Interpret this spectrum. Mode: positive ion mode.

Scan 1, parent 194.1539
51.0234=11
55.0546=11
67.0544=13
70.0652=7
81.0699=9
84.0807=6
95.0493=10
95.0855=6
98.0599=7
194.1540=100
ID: Tentative composition C12H20NO+. Estimated probability 0.71. Retention 735 s.
Assigned peaks: m/z 51.0234 C4H3+; m/z 55.0546 C4H7+; m/z 67.0544 C5H7+; m/z 70.0652 C4H8N+; m/z 81.0699 C6H9+; m/z 84.0807 C5H10N+; m/z 95.0493 C6H7O+; m/z 95.0855 C7H11+; m/z 98.0599 C5H8NO+; m/z 194.1540 C12H20NO+ precursor
Chance of each structure for C12H19NO [M+H]+: 1-azatricyclo[7.3.1.05,13]tridecan-2-one, O=C1CCC2CCCC3CCCN1C32, p=21%; not listed, p=79%

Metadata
Species: Homo sapiens
MS platform: Q Exactive
This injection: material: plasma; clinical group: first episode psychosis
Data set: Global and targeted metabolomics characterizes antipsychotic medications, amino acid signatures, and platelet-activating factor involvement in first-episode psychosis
